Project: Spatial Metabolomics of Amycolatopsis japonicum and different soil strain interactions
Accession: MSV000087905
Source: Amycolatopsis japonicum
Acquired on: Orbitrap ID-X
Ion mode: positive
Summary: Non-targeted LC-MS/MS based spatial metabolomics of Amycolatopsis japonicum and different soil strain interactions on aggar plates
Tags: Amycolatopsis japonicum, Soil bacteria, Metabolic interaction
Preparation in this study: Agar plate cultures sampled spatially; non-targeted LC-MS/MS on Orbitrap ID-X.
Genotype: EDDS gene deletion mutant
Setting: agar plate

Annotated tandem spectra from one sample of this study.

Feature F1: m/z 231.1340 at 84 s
[70.0653 | 138 C4H8N+; 84.0810 | 1000 C5H10N+; 112.0761 | 317 C6H10NO+; 126.0919 | 400 C7H12NO+; 130.0869 | 35; 172.0979 | 36]
Result: Ion C10H19N2O4+, likely [M+H]+ of C10H18N2O4; structure open. Class: Carboxylic acids and derivatives. Confidence 0.98.
Possible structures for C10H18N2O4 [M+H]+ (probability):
N,N'-Diacetyl-lysine, CC(=O)NCCCCC(NC(C)=O)C(=O)O, p=0.43
other, p=0.57

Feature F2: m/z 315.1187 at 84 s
[70.0648 | 149 C4H8N+; 82.0647 | 123 C5H8N+; 84.0441 | 138 C4H6NO+; 85.0282 | 94 C4H5O2+; 100.0386 | 41 C4H6NO2+; 114.0909 | 78 C6H12NO+; 116.0703 | 113 C5H10NO2+; 122.0597 | 46 C7H8NO+; 124.0756 | 45 C7H10NO+; 128.0703 | 1000 C6H10NO2+; 130.0493 | 44 C5H8NO3+; 138.0544 | 44 C7H8NO2+; 139.0588 | 55 C4H11O5+; 140.0705 | 65 C7H10NO2+; 168.0654 | 77 C8H10NO3+; 173.1394 | 59; 269.1116 | 50 C12H17N2O5+ (loss of CH2O2); 315.1197 | 70 precursor]
Result: Ion C13H19N2O7+, likely [M+H]+ of C13H18N2O7; structure open. Confidence 0.81.

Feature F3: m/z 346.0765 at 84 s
[70.0648 | 265 C4H8N+; 72.0804 | 130 C4H10N+; 84.0441 | 1000 C4H6NO+; 85.0281 | 129 C4H5O2+; 93.0331 | 92 C6H5O+; 100.0754 | 181 C5H10NO+; 102.0547 | 170 C4H8NO2+; 109.0280 | 90 C6H5O2+; 125.0231 | 144 C6H5O3+; 130.0496 | 867 C5H8NO3+; 137.0231 | 178 C7H5O3+; 148.0603 | 311 C5H10NO4+; 153.0178 | 153 C7H5O4+; 190.0495 | 102 C10H8NO3+; 192.0653 | 86 C10H10NO3+; 200.9847 | 94; 220.0608 | 136 C11H10NO4+; 236.0553 | 243 C11H10NO5+]
Result: Best ion formula, uncertain: C13H16NO10+. Class: Carboxylic acids and derivatives. Confidence 0.89.

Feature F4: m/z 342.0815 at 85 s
[79.0539 | 179 C6H7+; 100.0391 | 216 C4H6NO2+; 101.0230 | 324 C4H5O3+; 107.0489 | 202 C7H7O+; 114.0549 | 223 C5H8NO2+; 122.0598 | 475 C7H8NO+; 123.0438 | 212 C7H7O2+; 133.0282 | 953 C8H5O2+; 138.0547 | 214 C7H8NO2+; 150.0549 | 499 C8H8NO2+; 151.0388 | 1000 C8H7O3+; 168.0655 | 192 C8H10NO3+; 176.0706 | 240 C10H10NO2+; 179.0338 | 182 C9H7O4+; 196.0603 | 999 C9H10NO4+; 204.0654 | 402 C11H10NO3+; 214.0710 | 153 C9H12NO5+; 232.0606 | 367 C12H10NO4+]
Result: Best ion formula, uncertain: C14H16NO9+. Confidence 0.78.

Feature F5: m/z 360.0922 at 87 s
[79.0538 | 149 C6H7+; 101.0230 | 338 C4H5O3+; 122.0597 | 248 C7H8NO+; 124.0752 | 292 C7H10NO+; 133.0281 | 497 C8H5O2+; 138.0548 | 215 C7H8NO2+; 150.0547 | 418 C8H8NO2+; 151.0387 | 522 C8H7O3+; 152.0703 | 606 C8H10NO2+; 168.0653 | 269 C8H10NO3+; 176.0706 | 162 C10H10NO2+; 196.0602 | 1000 C9H10NO4+; 198.0759 | 229 C9H12NO4+; 204.0655 | 226 C11H10NO3+; 214.0710 | 360 C9H12NO5+; 232.0606 | 312 C12H10NO4+; 250.0716 | 148; 278.0672 | 137]
Result: Best ion formula, uncertain: C14H18NO10+. Another ion of the same compound would help confirm this. Confidence 0.73.

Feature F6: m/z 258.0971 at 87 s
[70.0648 | 750 C4H8N+; 79.0539 | 323 C6H7+; 81.0695 | 244 C6H9+; 82.0649 | 131 C5H8N+; 84.0442 | 249 C4H6NO+; 85.0281 | 276 C4H5O2+; 107.0490 | 187 C7H7O+; 110.0598 | 281 C6H8NO+; 112.0756 | 237 C6H10NO+; 124.0755 | 385 C7H10NO+; 126.0909 | 210 C7H12NO+; 134.0965 | 140 C9H12N+; 135.0438 | 372 C8H7O2+; 152.0704 | 1000 C8H10NO2+; 154.0860 | 641 C8H12NO2+; 170.0811 | 206 C8H12NO3+ (loss of C3H4O3); 180.0655 | 198 C9H10NO3+ (loss of C2H6O3); 198.0759 | 301 C9H12NO4+ (loss of C2H4O2)]
Result: Ion C11H16NO6+, likely [M+H]+ of C11H15NO6; structure open. Confidence 0.80.

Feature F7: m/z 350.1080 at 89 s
[68.0492 | 179 C4H6N+; 84.0441 | 540 C4H6NO+; 95.0489 | 152 C6H7O+; 96.0440 | 128 C5H6NO+; 99.0438 | 145 C5H7O2+; 100.0390 | 651 C4H6NO2+; 101.0231 | 184 C4H5O3+; 114.0547 | 1000 C5H8NO2+; 118.0498 | 290 C4H8NO3+; 123.0437 | 147 C7H7O2+; 140.0707 | 189 C7H10NO2+; 141.0545 | 468 C7H9O3+; 142.0498 | 833 C6H8NO3+; 160.0602 | 652 C6H10NO4+; 180.0657 | 183 C9H10NO3+; 186.0758 | 210 C8H12NO4+; 187.0605 | 156 C8H11O5+; 206.0658 | 222 C7H12NO6+]
Result: The ion is C13H20NO10+. Confidence 0.99.

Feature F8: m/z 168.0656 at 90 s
[54.0337 | 104 C3H4N+; 56.0493 | 391 C3H6N+; 67.0539 | 205 C5H7+; 80.9447 | 82; 81.0444 | 200; 84.0441 | 175 C4H6NO+ (loss of C4H4O2); 85.0281 | 83 C4H5O2+ (loss of C4H5NO); 94.0285 | 315 C5H4NO+ (loss of C3H6O2); 94.0648 | 1000 C6H8N+ (loss of C2H2O3); 98.9553 | 110; 112.0389 | 97 C5H6NO2+ (loss of C3H4O); 116.9659 | 152; 122.0598 | 453 C7H8NO+ (loss of CH2O2); 122.0962 | 320; 140.0341 | 565 C6H6NO3+ (loss of C2H4); 140.0705 | 540 C7H10NO2+ (loss of CO); 150.0913 | 333; 168.0654 | 300 precursor]
Result: The ion is C8H10NO3+. Confidence 1.00.

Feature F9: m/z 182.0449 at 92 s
[53.0383 | 91 C4H5+; 65.0382 | 54 C5H5+; 66.0335 | 251 C4H4N+; 68.0129 | 75 C3H2NO+; 68.0491 | 117 C4H6N+; 68.9968 | 39; 70.0284 | 312 C3H4NO+; 80.0491 | 322 C5H6N+; 84.0443 | 35; 85.0280 | 48 C4H5O2+ (loss of C4H3NO2); 92.0490 | 68 C6H6N+ (loss of C2H2O4); 108.0442 | 586 C6H6NO+ (loss of C2H2O3); 122.0598 | 53; 126.0548 | 127 C6H8NO2+ (loss of C2O2); 136.0392 | 378 C7H6NO2+ (loss of CH2O2); 136.0755 | 121; 154.0498 | 1000 C7H8NO3+ (loss of CO); 182.0449 | 140 precursor]
Result: The ion is C8H8NO4+. Class: Pyridines and derivatives. Confidence 1.00.

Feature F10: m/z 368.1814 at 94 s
[88.0391 | 137 C3H6NO2+; 116.0342 | 31; 120.0807 | 1000 C8H10N+; 134.0812 | 56 C5H12NO3+; 143.0814 | 54 C6H11N2O2+; 175.1079 | 34; 221.1136 | 104 C8H17N2O5+; 235.1079 | 84 C12H15N2O3+]
Result: Ion C17H26N3O6+, likely [M+H]+ of C17H25N3O6; structure open. Confidence 0.98.

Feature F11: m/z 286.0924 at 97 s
[84.0443 | 188 C4H6NO+; 85.0283 | 245 C4H5O2+; 96.0443 | 289 C5H6NO+; 122.0600 | 182 C7H8NO+; 134.0599 | 252 C8H8NO+; 138.0549 | 249 C7H8NO2+; 139.0754 | 469 C8H11O2+; 150.0549 | 455 C8H8NO2+; 162.0550 | 157 C9H8NO2+; 168.0655 | 332 C8H10NO3+; 176.0705 | 212 C10H10NO2+; 180.0656 | 173 C9H10NO3+; 194.0811 | 271 C10H12NO3+ (loss of C2H4O4); 196.0602 | 1000 C9H10NO4+ (loss of C3H6O3); 214.0711 | 167 C9H12NO5+ (loss of C3H4O2); 222.0760 | 224 C11H12NO4+ (loss of CH2O2 + H2O); 226.0709 | 591 C10H12NO5+ (loss of C2H4O2); 268.0813 | 237 C12H14NO6+ (loss of H2O)]
Result: The ion is C12H16NO7+. Class: Carboxylic acids and derivatives. Confidence 0.99.

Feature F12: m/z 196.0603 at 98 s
[55.0539 | 84 C4H7+; 67.0539 | 116 C5H7+; 77.0384 | 100 C6H5+; 79.0539 | 1000 C6H7+; 94.0648 | 343 C6H8N+; 95.0488 | 167 C6H7O+; 104.0491 | 597 C7H6N+ (loss of C2H4O4); 105.0333 | 142 C7H5O+ (loss of C2H5NO3); 106.0650 | 97 C7H8N+ (loss of C2H2O4); 122.0599 | 426 C7H8NO+ (loss of C2H2O3); 123.0439 | 84 C7H7O2+ (loss of C2H3NO2); 132.0443 | 233 C8H6NO+ (loss of CH2O2 + H2O); 136.0754 | 278; 150.0548 | 211 C8H8NO2+ (loss of CH2O2); 150.0913 | 853; 168.0654 | 767 C8H10NO3+ (loss of CO); 178.0862 | 398; 196.0604 | 175 precursor]
Result: The ion is C9H10NO4+. Confidence 1.00. May be an in-source fragment of F11.

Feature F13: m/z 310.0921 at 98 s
[85.0283 | 799 C4H5O2+; 131.0338 | 62 C5H7O4+; 136.0393 | 50 C7H6NO2+; 154.0497 | 782 C7H8NO3+; 182.0447 | 1000 C8H8NO4+]
Result: Best ion formula, uncertain: C14H16NO7+. Confidence 0.51.

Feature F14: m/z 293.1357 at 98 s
[98.0598 | 188 C5H8NO+; 100.0756 | 66 C5H10NO+; 102.0548 | 32; 134.0963 | 77 C9H12N+; 135.0997 | 85; 144.0655 | 224 C6H10NO3+; 150.0773 | 1000 C6H8N5+; 162.0773 | 202 C7H8N5+; 190.1087 | 88 C9H12N5+; 215.1043 | 48 C10H11N6+ (loss of C2H6O3); 233.1147 | 238 C10H13N6O+ (loss of C2H4O2); 275.1251 | 97 C12H15N6O2+ (loss of H2O); 293.1361 | 46 precursor]
Result: Formula C12H16N6O3 ([M+H]+), rings plus double bonds: 8. No structure assigned.

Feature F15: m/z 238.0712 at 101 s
[80.0491 | 61 C5H6N+; 84.0442 | 34; 94.0646 | 42 C6H8N+; 108.0442 | 44 C6H6NO+; 119.0490 | 33; 122.0597 | 69 C7H8NO+; 124.0387 | 30; 125.0469 | 64; 134.0961 | 92; 135.0997 | 162; 136.0390 | 124 C7H6NO2+; 146.0605 | 51 C9H8NO+ (loss of C2H4O4); 148.0390 | 180 C8H6NO2+ (loss of C3H6O3); 150.0545 | 75 C8H8NO2+ (loss of C3H4O3); 164.0704 | 411 C9H10NO2+ (loss of C2H2O3); 192.0653 | 1000 C10H10NO3+ (loss of CH2O2); 210.0766 | 38; 238.0710 | 49 precursor]
Result: The ion is C11H12NO5+. Confidence 1.00.

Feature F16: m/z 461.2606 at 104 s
[84.0442 | 34; 84.0804 | 478 C5H10N+; 126.0910 | 1000 C7H12NO+; 130.0497 | 43 C5H8NO3+; 189.1232 | 115 C8H17N2O3+; 213.1231 | 200 C10H17N2O3+; 222.0757 | 34; 231.1340 | 404 C10H19N2O4+; 250.0712 | 39; 268.0815 | 56; 314.0879 | 47]
Result: The ion is C20H37N4O8+. Confidence 1.00.
Possible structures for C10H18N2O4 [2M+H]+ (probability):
N,N'-Diacetyl-lysine, CC(=O)NCCCCC(NC(C)=O)C(=O)O, p=0.30
other, p=0.70

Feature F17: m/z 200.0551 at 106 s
[57.0333 | 36; 68.0128 | 136 C3H2NO+; 68.0492 | 139 C4H6N+; 68.9968 | 41 C3HO2+; 70.0284 | 530 C3H4NO+; 80.0491 | 414 C5H6N+; 84.0441 | 95 C4H6NO+; 85.0281 | 166 C4H5O2+; 108.0441 | 1000 C6H6NO+ (loss of C2H4O4); 126.0547 | 152 C6H8NO2+ (loss of C2H2O3); 136.0391 | 345 C7H6NO2+ (loss of CH2O2 + H2O); 154.0497 | 127 C7H8NO3+ (loss of CH2O2); 182.0447 | 36]
Result: Ion C8H10NO5+, likely [M+H]+ of C8H9NO5; structure open. Confidence 0.96.
Possible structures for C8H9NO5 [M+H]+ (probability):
Clavulanic acid, O=C(O)C1C(=CCO)OC2CC(=O)N21, p=0.36
2-[6-(carboxymethyl)-2H-1,4-oxazin-3-yl]acetic acid, O=C(O)CC1=CN=C(CC(=O)O)CO1, p=0.14
2-(prop-2-ynoylamino)pentanedioic acid, C#CC(=O)NC(CCC(=O)O)C(=O)O, p=0.09
O=CC=C1NC(CCC(=O)O)C(=O)O1, p=0.07
other, p=0.34

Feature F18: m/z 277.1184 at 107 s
[84.0440 | 42 C4H6NO+; 85.0279 | 75 C4H5O2+; 139.0583 | 34; 146.0836 | 175 C9H10N2+•; 147.0914 | 980 C9H11N2+; 159.0912 | 240 C10H11N2+; 173.1074 | 89 C11H13N2+; 185.1069 | 43 C12H13N2+ (loss of C2H4O4); 187.0862 | 95 C11H11N2O+ (loss of C3H6O3); 204.0893 | 50; 217.0974 | 69 C12H13N2O2+ (loss of C2H4O2); 259.1077 | 122 C14H15N2O3+ (loss of H2O); 277.1186 | 1000 precursor]
Result: Ion C14H17N2O4+, likely [M+H]+ of C14H16N2O4; structure open. Confidence 0.85.
Possible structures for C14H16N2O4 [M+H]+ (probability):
Cc1cc2ncn(C(CCC(=O)O)C(=O)O)c2cc1C (in silico), p=0.15
other, p=0.85

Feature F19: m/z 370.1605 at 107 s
[70.0653 | 47 C4H8N+; 85.0282 | 129 C4H5O2+; 97.0760 | 518 C5H9N2+; 123.0917 | 65 C7H11N2+; 194.1287 | 105 C10H16N3O+; 209.0920 | 56 C10H13N2O3+; 222.0403 | 38; 227.1027 | 1000 C10H15N2O4+; 240.1342 | 280 C11H18N3O3+; 324.1138 | 31; 324.1553 | 207 C15H22N3O5+ (loss of CH2O2); 370.1602 | 937 precursor]
Result: Best ion formula, uncertain: C16H24N3O7+. Confidence 0.81.

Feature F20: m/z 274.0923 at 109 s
[67.0541 | 246 C5H7+; 82.0285 | 176 C4H4NO+; 83.0490 | 347 C5H7O+; 84.0442 | 218 C4H6NO+; 100.0391 | 299 C4H6NO2+; 100.0755 | 148 C5H10NO+; 111.0439 | 639 C6H7O2+; 122.0599 | 683 C7H8NO+; 128.0340 | 1000 C5H6NO3+; 128.0705 | 199 C6H10NO2+; 129.0545 | 156 C6H9O3+; 136.0756 | 146 C8H10NO+; 164.0705 | 328 C9H10NO2+; 168.0655 | 270 C8H10NO3+; 182.0811 | 193 C9H12NO3+ (loss of C2H4O4); 192.0655 | 203 C10H10NO3+ (loss of CH6O4); 210.0762 | 728 C10H12NO4+ (loss of CH2O2 + H2O); 228.0870 | 144 C10H14NO5+ (loss of CH2O2)]
Result: Ion C11H16NO7+, likely [M+H]+ of C11H15NO7; structure open. Confidence 0.75.

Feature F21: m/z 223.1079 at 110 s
[68.0491 | 153 C4H6N+; 110.0596 | 1000 C6H8NO+; 114.0546 | 131 C5H8NO2+; 139.0865 | 32; 149.1073 | 60 C9H13N2+ (loss of C2H2O3); 150.0910 | 44 C9H12NO+ (loss of C2H3NO2); 159.0916 | 77 C10H11N2+ (loss of CH2O2 + H2O); 161.1075 | 57 C10H13N2+ (loss of CH2O3); 177.1021 | 340 C10H13N2O+ (loss of CH2O2); 205.0972 | 52 C11H13N2O2+ (loss of H2O); 223.1077 | 811 precursor]
Result: The ion is C11H15N2O3+. Confidence 0.99.

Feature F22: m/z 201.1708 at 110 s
[55.0541 | 79 C4H7+; 70.0649 | 73 C4H8N+; 71.0489 | 41 C4H7O+; 72.0805 | 1000 C4H10N+; 88.0755 | 56 C4H10NO+; 97.0758 | 44 C5H9N2+; 114.1023 | 289 C5H12N3+ (loss of C4H9NO); 115.0864 | 86 C5H11N2O+ (loss of C4H10N2); 141.1385 | 224 C8H17N2+ (loss of CH4N2O); 142.1224 | 875 C8H16NO+ (loss of CH5N3); 184.1443 | 146 C9H18N3O+ (loss of NH3); 201.1706 | 143 precursor]
Result: Ion C9H21N4O+, likely [M+H]+ of C9H20N4O; structure open. Class: Carboxylic acids and derivatives. Confidence 1.00.
Possible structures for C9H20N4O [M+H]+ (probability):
N-[4-(diaminomethylideneamino)butyl]butanamide, CCCC(=O)NCCCCNC(=N)N, p=0.30
other, p=0.70

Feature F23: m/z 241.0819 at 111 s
[57.0333 | 69 C3H5O+; 69.0445 | 512 C3H5N2+; 85.0282 | 384 C4H5O2+; 105.0445 | 53 C6H5N2+; 111.0551 | 1000 C5H7N2O+; 181.0610 | 92 C8H9N2O3+ (loss of C2H4O2); 195.0224 | 112]
Result: The ion is C10H13N2O5+. Confidence 0.99.

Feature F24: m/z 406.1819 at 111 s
[74.0598 | 51 C3H8NO+; 84.0441 | 442 C4H6NO+; 101.0235 | 39; 102.0547 | 265 C4H8NO2+; 102.0910 | 318 C5H12NO+; 130.0496 | 248 C5H8NO3+; 134.0963 | 152 C9H12N+; 140.0704 | 95 C7H10NO2+; 148.0601 | 88 C5H10NO4+; 148.0968 | 1000 C6H14NO3+; 167.0813 | 56 C8H11N2O2+; 168.0654 | 111 C8H10NO3+; 170.0812 | 182 C8H12NO3+; 195.0765 | 63 C9H11N2O3+; 214.1072 | 53 C10H16NO4+; 241.0819 | 104 C10H13N2O5+; 259.0934 | 81; 388.1712 | 78 C16H26N3O8+ (loss of H2O)]
Result: Ion C16H28N3O9+, likely [M+H]+ of C16H27N3O9; structure open. Confidence 1.00.

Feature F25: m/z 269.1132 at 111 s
[70.0650 | 63 C4H8N+; 84.0442 | 70 C4H6NO+; 85.0280 | 69 C4H5O2+; 110.0599 | 288 C6H8NO+; 122.0598 | 150 C7H8NO+; 124.0865 | 99; 139.0864 | 541 C7H11N2O+; 149.1077 | 87 C9H13N2+; 151.0867 | 134 C8H11N2O+; 163.0859 | 57 C9H11N2O+; 177.1022 | 101 C10H13N2O+ (loss of C2H4O4); 195.1113 | 61; 205.0962 | 77 C11H13N2O2+ (loss of CH2O2 + H2O); 209.0918 | 70 C10H13N2O3+ (loss of C2H4O2); 210.1318 | 62; 223.1078 | 384 C11H15N2O3+ (loss of CH2O2); 251.1033 | 151; 269.1135 | 1000 precursor]
Result: Ion C12H17N2O5+, likely [M+H]+ of C12H16N2O5; structure open. Class: Carboxylic acids and derivatives. Confidence 0.84.

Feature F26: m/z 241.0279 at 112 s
[57.0334 | 64 C3H5O+; 69.0446 | 519 C3H5N2+; 85.0283 | 402 C4H5O2+; 105.0446 | 55 C6H5N2+; 111.0551 | 1000 C5H7N2O+; 181.0607 | 87 C8H9N2O3+ (loss of COS); 195.0220 | 98 C8H7N2O2S+ (loss of CH2O2); 241.0275 | 53 precursor]
Result: Best ion formula, uncertain: C9H9N2O4S+. Confidence 0.51.

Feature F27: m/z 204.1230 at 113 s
[55.0543 | 41 C4H7+; 55.9343 | 36; 56.0493 | 124 C3H6N+; 58.0651 | 83 C3H8N+; 60.0441 | 70 C2H6NO+; 69.0696 | 47 C5H9+; 74.0597 | 105 C3H8NO+; 84.0441 | 106 C4H6NO+; 88.0390 | 213 C3H6NO2+; 98.0963 | 267 C6H12N+; 102.0547 | 192 C4H8NO2+; 116.0709 | 78 C5H10NO2+ (loss of C4H8O2); 138.0545 | 61 C7H8NO2+ (loss of C2H10O2); 158.1173 | 1000 C8H16NO2+ (loss of CH2O2); 189.1144 | 37]
Result: The ion is C9H18NO4+. Confidence 1.00.

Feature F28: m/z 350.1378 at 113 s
[61.0104 | 73 C2H5S+; 77.9146 | 52; 82.0653 | 49 C5H8N+; 84.0442 | 246 C4H6NO+; 104.0526 | 451 C4H10NS+; 122.0599 | 88 C7H8NO+; 127.0318 | 84 C5H7N2S+; 130.0496 | 176 C5H8NO3+; 133.0317 | 471 C5H9O2S+; 138.0547 | 55 C7H8NO2+; 150.0581 | 1000 C5H12NO2S+; 168.0653 | 139 C8H10NO3+; 184.0607 | 214 C8H10NO4+; 201.0864 | 87 C8H13N2O4+; 216.0694 | 103; 219.0967 | 112 C8H15N2O5+; 256.1297 | 131; 279.1009 | 156 C10H19N2O5S+ (loss of C3H5NO)]
Result: Ion C13H24N3O6S+, likely [M+H]+ of C13H23N3O6S; structure open. Confidence 0.99.
Possible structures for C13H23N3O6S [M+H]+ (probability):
CSCCC(NC(=O)CCC(NC(=O)C(C)N)C(=O)O)C(=O)O (in silico), p=0.22
other, p=0.78

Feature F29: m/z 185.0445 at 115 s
[55.0541 | 74 C4H7+; 65.0384 | 59 C5H5+; 67.0177 | 68 C4H3O+; 68.0493 | 132; 69.0333 | 201 C4H5O+; 70.0649 | 201; 83.0490 | 159 C5H7O+; 84.0806 | 181; 86.0599 | 251; 86.0962 | 151; 97.0282 | 348 C5H5O2+ (loss of C3H4O3); 111.0439 | 1000 C6H7O2+ (loss of C2H2O3); 114.0549 | 91; 125.0792 | 92; 139.0390 | 284 C7H7O3+ (loss of CH2O2); 157.0494 | 67 C7H9O4+ (loss of CO); 167.0340 | 490 C8H7O4+ (loss of H2O); 185.0456 | 54 precursor]
Result: Formula C8H8O5 ([M+H]+), rings plus double bonds: 5. No structure assigned.
